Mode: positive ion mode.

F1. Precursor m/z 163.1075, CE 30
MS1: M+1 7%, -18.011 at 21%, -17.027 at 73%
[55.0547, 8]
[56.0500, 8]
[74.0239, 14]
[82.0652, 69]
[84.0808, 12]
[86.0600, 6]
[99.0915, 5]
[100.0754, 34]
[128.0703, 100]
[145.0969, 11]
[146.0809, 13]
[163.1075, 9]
Putatively 5-hydroxylysine (C6H14N2O3, [M+H]+): NCC(O)CCC(N)C(=O)O Regioisomers cannot be ruled out by MS2. Eluted at 43 s.
Fragment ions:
163.1075 C6H15N2O3+ precursor
146.0809 C6H12NO3+ loss of NH3
145.0969 C6H13N2O2+ loss of H2O
128.0703 C6H10NO2+ loss of H2O + NH3
100.0754 C5H10NO+ loss of CH5NO2
99.0915 C5H11N2+ loss of CH2O2 + H2O
84.0808 C5H10N+ loss of CH5NO3
82.0652 C5H8N+ loss of CH7NO3
74.0239 C2H4NO2+ loss of C4H11NO
56.0500 C3H6N+
55.0547 C4H7+

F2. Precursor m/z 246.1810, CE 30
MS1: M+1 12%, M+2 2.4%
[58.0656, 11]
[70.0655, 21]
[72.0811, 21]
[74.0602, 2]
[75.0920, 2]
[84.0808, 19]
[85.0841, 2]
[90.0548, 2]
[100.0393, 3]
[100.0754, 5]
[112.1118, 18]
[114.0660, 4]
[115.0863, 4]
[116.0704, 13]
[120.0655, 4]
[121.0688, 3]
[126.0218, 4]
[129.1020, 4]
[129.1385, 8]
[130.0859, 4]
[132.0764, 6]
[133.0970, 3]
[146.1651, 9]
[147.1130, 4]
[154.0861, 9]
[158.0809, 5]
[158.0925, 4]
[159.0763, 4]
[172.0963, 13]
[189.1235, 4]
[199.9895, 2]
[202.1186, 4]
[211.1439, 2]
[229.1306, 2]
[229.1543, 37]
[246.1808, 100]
Ion C11H24N3O3+, likely [M+H]+ of C11H23N3O3; structure open. Eluted at 46 s.
Fragment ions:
246.1808 C11H24N3O3+ precursor
229.1543 C11H21N2O3+ loss of NH3
211.1439 C11H19N2O2+ loss of H2O + NH3
202.1186 C8H16N3O3+ loss of C3H8
189.1235 C8H17N2O3+ loss of C3H7N
172.0963 C8H14NO3+ loss of C3H10N2
159.0763 C6H11N2O3+ loss of C5H13N
158.0925 C6H12N3O2+ loss of C5H12O
158.0809 C7H12NO3+ loss of C4H12N2
154.0861 C8H12NO2+ loss of C3H12N2O
147.1130 C6H15N2O2+ loss of C5H9NO
146.1651 C7H20N3+
132.0764 C4H10N3O2+
130.0859 C6H12NO2+
129.1385 C7H17N2+
129.1020 C6H13N2O+
120.0655 C4H10NO3+
116.0704 C5H10NO2+
115.0863 C5H11N2O+
114.0660 C4H8N3O+
112.1118 C7H14N+
100.0754 C5H10NO+
100.0393 C4H6NO2+
90.0548 C3H8NO2+
84.0808 C5H10N+
75.0920 C3H11N2+
74.0602 C3H8NO+
72.0811 C4H10N+
70.0655 C4H8N+
58.0656 C3H8N+
Ranked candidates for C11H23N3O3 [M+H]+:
N8-succinylspermidine, NCCCNCCCCNC(=O)CCC(=O)O (0.45)
none of these (0.55)

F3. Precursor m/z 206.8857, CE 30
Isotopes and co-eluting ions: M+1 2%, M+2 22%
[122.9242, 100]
No annotation. Eluted at 45 s.

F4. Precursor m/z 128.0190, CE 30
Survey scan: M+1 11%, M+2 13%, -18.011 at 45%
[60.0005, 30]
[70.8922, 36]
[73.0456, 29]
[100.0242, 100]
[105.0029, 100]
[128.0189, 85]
Unassigned. Eluted at 38 s.

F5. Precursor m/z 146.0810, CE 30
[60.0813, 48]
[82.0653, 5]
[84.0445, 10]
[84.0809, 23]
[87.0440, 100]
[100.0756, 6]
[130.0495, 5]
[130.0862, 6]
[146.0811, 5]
The ion is C6H12NO3+. Eluted at 65 s.
Fragment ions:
146.0811 C6H12NO3+ precursor
130.0495 C5H8NO3+ loss of CH4
100.0756 C5H10NO+ loss of CH2O2
87.0440 C4H7O2+ loss of C2H5NO
84.0809 C5H10N+ loss of CH2O3
84.0445 C4H6NO+ loss of C2H6O2
82.0653 C5H8N+ loss of CH2O2 + H2O
60.0813 C3H10N+ loss of C3H2O3

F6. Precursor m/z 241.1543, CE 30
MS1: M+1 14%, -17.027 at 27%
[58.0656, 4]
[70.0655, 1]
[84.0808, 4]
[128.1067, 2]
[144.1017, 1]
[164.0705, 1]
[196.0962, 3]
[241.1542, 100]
The ion is C12H21N2O3+. Eluted at 52 s.
Fragment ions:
241.1542 C12H21N2O3+ precursor
196.0962 C10H14NO3+ loss of C2H7N
164.0705 C9H10NO2+ loss of C3H11NO
144.1017 C7H14NO2+ loss of C5H7NO
128.1067 C7H14NO+
84.0808 C5H10N+
70.0655 C4H8N+
58.0656 C3H8N+
Ranked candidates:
N,N-dimethyl-prolyl-proline, C[N+]1(C)CCCC1C(=O)N1CCCC1C(=O)O as [M]+ (0.30)
CN(C)CCC=CC(=O)N1CCCC1C(=O)O as [M+H]+ (in silico) (0.03)
none of these (0.67)

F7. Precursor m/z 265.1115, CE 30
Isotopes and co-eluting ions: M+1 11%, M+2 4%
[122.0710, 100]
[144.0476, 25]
The ion is C12H17N4OS+. Eluted at 45 s.
Fragment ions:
144.0476 C6H10NOS+
122.0710 C6H8N3+

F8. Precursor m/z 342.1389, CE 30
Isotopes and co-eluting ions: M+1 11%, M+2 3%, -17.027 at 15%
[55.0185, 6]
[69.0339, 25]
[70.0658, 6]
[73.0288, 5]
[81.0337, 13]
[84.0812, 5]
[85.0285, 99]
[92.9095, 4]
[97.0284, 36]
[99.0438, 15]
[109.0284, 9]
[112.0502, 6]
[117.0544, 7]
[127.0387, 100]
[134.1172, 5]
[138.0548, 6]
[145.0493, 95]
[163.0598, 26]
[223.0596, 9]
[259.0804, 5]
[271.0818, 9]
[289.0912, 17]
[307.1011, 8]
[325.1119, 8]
Ion C12H24NO10+, likely [M+NH4]+ of C12H20O10; structure open. Eluted at 75 s.
Fragment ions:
325.1119 C12H21O10+ loss of NH3
307.1011 C12H19O9+ loss of H2O + NH3
289.0912 C12H17O8+ loss of 2 H2O + NH3
271.0818 C12H15O7+ loss of H9NO3
259.0804 C11H15O7+ loss of CH9NO3
223.0596 C11H11O5+
163.0598 C6H11O5+
145.0493 C6H9O4+
127.0387 C6H7O3+
117.0544 C5H9O3+
109.0284 C6H5O2+
99.0438 C5H7O2+
97.0284 C5H5O2+
85.0285 C4H5O2+
81.0337 C5H5O+
73.0288 C3H5O2+
69.0339 C4H5O+
55.0185 C3H3O+
Ranked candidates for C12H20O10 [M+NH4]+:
bis-fructose 2',1:2,1'-dianhydride, OCC1OC2(COC3(CO2)OC(CO)C(O)C3O)C(O)C1O (0.11)
OCC1OC(O)C(O)C(O)C1OC1OC2COC(C2O)C1O (0.10)
OCC1OC2OCC3(OCC(O)C(O)C3O)OC2C(O)C1O (0.10)
OCC1OC2OC3C(OC(CO)C(O)C3O)OC2C(O)C1O (0.10)
OCC1OC2OCC3(OC(CO)C(O)C3O)OC2C(O)C1O (0.09)
none of these (0.50)

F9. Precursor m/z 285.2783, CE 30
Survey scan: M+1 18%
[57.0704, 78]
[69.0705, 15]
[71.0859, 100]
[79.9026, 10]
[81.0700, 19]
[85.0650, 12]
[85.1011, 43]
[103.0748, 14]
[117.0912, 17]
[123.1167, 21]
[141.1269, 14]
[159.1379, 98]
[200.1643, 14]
The ion is C18H37O2+. Class: Fatty Acyls. Eluted at 23 s.
Fragment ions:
159.1379 C9H19O2+
141.1269 C9H17O+
123.1167 C9H15+
117.0912 C6H13O2+
103.0748 C5H11O2+
85.1011 C6H13+
85.0650 C5H9O+
81.0700 C6H9+
71.0859 C5H11+
69.0705 C5H9+
57.0704 C4H9+
Ranked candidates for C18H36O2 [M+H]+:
7-Methyloctyl 7-methyloctanoate, CC(C)CCCCCCOC(=O)CCCCCC(C)C (0.07)
nonyl 7-methyloctanoate, CCCCCCCCCOC(=O)CCCCCC(C)C (0.04)
none of these (0.89)

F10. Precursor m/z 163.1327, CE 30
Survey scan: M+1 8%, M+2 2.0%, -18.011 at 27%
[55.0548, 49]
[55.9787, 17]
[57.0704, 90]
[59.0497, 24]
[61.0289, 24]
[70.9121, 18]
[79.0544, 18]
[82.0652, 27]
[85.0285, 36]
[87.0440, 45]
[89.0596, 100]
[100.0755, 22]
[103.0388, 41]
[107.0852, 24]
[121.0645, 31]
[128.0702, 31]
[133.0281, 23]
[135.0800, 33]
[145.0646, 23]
The ion is C8H19O3+. Eluted at 62 s.
Fragment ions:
89.0596 C4H9O2+ loss of C4H10O
87.0440 C4H7O2+ loss of C4H12O
79.0544 C6H7+ loss of C2H12O3
61.0289 C2H5O2+
59.0497 C3H7O+
57.0704 C4H9+
55.0548 C4H7+

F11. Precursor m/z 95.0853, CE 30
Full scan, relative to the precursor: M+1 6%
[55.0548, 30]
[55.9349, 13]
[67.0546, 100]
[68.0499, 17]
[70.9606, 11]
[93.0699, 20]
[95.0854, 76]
The ion is C7H11+. Eluted at 33 s.
Fragment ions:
95.0854 C7H11+ precursor
67.0546 C5H7+ loss of C2H4
55.0548 C4H7+ loss of C3H4

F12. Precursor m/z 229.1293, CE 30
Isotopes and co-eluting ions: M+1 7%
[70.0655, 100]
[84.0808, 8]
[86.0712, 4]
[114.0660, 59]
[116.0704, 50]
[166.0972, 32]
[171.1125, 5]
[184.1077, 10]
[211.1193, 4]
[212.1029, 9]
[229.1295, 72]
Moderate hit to N(delta)-(5-Methyl-4-oxo-2-imidazolin-2-yl)ornithine, CC1N=C(NCCCC(N)C(=O)O)NC1=O; C9H16N4O3 as [M+H]+. The formula is firmer than the structure. Could also be Cc1[nH]c(NCCCC(N)C(=O)O)nc1O. Eluted at 49 s.
Fragment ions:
229.1295 C9H17N4O3+ precursor
212.1029 C9H14N3O3+ loss of NH3
211.1193 C9H15N4O2+ loss of H2O
184.1077 C8H14N3O2+ loss of CH3NO
166.0972 C8H12N3O+ loss of CH5NO2
116.0704 C5H10NO2+
114.0660 C4H8N3O+
86.0712 C3H8N3+
70.0655 C4H8N+

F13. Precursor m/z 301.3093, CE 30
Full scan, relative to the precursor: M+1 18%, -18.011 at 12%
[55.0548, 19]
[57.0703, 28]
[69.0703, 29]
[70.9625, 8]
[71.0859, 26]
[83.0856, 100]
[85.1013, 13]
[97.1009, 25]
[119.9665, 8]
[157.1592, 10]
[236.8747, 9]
Tentative composition C19H41O2+. Eluted at 10 s.
Fragment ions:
157.1592 C10H21O+
97.1009 C7H13+
85.1013 C6H13+
83.0856 C6H11+
71.0859 C5H11+
69.0703 C5H9+
57.0703 C4H9+
55.0548 C4H7+
Ranked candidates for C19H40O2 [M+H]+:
nonadecane-1,10-diol, CCCCCCCCCC(O)CCCCCCCCCO (0.07)
nonadecane-1,12-diol, CCCCCCCC(O)CCCCCCCCCCCO (0.05)
10-nonoxydecan-1-ol, CCCCCCCCCOCCCCCCCCCCO (0.03)
none of these (0.85)

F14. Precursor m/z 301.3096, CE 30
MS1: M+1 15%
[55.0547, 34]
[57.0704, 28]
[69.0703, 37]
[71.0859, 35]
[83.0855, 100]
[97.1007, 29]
Tentative composition C19H41O2+. Eluted at 74 s.
Fragment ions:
97.1007 C7H13+
83.0855 C6H11+
71.0859 C5H11+
69.0703 C5H9+
57.0704 C4H9+
55.0547 C4H7+
Ranked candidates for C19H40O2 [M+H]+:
nonadecane-1,10-diol, CCCCCCCCCC(O)CCCCCCCCCO (0.07)
nonadecane-1,12-diol, CCCCCCCC(O)CCCCCCCCCCCO (0.05)
10-nonoxydecan-1-ol, CCCCCCCCCOCCCCCCCCCCO (0.03)
none of these (0.85)

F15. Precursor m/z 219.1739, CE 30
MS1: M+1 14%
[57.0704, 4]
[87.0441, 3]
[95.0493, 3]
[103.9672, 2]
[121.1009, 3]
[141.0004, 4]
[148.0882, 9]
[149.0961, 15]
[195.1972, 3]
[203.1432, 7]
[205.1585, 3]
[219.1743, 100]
The ion is C15H23O+. Eluted at 24 s.
Fragment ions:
219.1743 C15H23O+ precursor
205.1585 C14H21O+ loss of CH2
203.1432 C14H19O+ loss of CH4
149.0961 C10H13O+ loss of C5H10
148.0882 C10H12O+•
121.1009 C9H13+ loss of C6H10O
95.0493 C6H7O+
57.0704 C4H9+

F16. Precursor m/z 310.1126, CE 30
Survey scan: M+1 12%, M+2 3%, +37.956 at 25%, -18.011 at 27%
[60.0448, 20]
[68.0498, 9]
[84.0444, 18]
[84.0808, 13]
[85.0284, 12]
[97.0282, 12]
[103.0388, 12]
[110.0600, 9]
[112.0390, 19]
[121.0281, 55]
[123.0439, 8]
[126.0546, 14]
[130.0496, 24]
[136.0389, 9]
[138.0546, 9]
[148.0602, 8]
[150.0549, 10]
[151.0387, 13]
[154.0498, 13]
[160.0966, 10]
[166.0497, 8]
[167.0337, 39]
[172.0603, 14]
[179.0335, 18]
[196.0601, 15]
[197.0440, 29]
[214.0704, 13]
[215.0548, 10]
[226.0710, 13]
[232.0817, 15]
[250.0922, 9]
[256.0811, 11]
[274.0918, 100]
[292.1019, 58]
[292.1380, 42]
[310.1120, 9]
Level 2: N-acetylneuraminate | C11H19NO9 | [M+H]+ | CC(=O)NC1C(O)CC(O)(C(=O)O)OC1C(O)C(O)CO Could also be Aceneuramic acid (CC(=O)NC(C(O)CC(=O)C(=O)O)C(O)C(O)C(O)CO). Eluted at 50 s.
Fragment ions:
310.1120 C11H20NO9+ precursor
292.1019 C11H18NO8+ loss of H2O
274.0918 C11H16NO7+ loss of 2 H2O
256.0811 C11H14NO6+ loss of 3 H2O
250.0922 C9H16NO7+ loss of C2H4O2
232.0817 C9H14NO6+ loss of C2H6O3
215.0548 C9H11O6+ loss of C2H9NO3
214.0704 C9H12NO5+ loss of C2H8O4
197.0440 C9H9O5+
196.0601 C9H10NO4+
179.0335 C9H7O4+
172.0603 C7H10NO4+
167.0337 C8H7O4+
166.0497 C8H8NO3+
154.0498 C7H8NO3+
151.0387 C8H7O3+
150.0549 C8H8NO2+
138.0546 C7H8NO2+
136.0389 C7H6NO2+
130.0496 C5H8NO3+
126.0546 C6H8NO2+
123.0439 C7H7O2+
121.0281 C7H5O2+
112.0390 C5H6NO2+
110.0600 C6H8NO+
103.0388 C4H7O3+
85.0284 C4H5O2+
84.0444 C4H6NO+
68.0498 C4H6N+
60.0448 C2H6NO+

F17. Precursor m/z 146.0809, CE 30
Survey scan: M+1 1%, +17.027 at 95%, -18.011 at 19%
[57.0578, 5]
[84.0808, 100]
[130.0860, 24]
The ion is C6H12NO3+. Eluted at 44 s.
Fragment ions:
84.0808 C5H10N+ loss of CH2O3

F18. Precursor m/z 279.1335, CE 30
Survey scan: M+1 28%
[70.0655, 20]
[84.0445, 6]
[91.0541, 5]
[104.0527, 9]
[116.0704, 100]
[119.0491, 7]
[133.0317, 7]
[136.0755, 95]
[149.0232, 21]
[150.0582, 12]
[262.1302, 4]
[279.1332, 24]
Ion C14H19N2O4+, likely [M+H]+ of C14H18N2O4; structure open. Eluted at 55 s.
Fragment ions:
279.1332 C14H19N2O4+ precursor
149.0232 C8H5O3+
136.0755 C8H10NO+
119.0491 C8H7O+
116.0704 C5H10NO2+
91.0541 C7H7+
84.0445 C4H6NO+
70.0655 C4H8N+
Ranked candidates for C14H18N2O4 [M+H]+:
tyrosyl-proline, NC(Cc1ccc(O)cc1)C(=O)N1CCCC1C(=O)O (0.30)
none of these (0.70)

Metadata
Mass spectrometer: Thermo Scientific Q Exactive Plus
Accession: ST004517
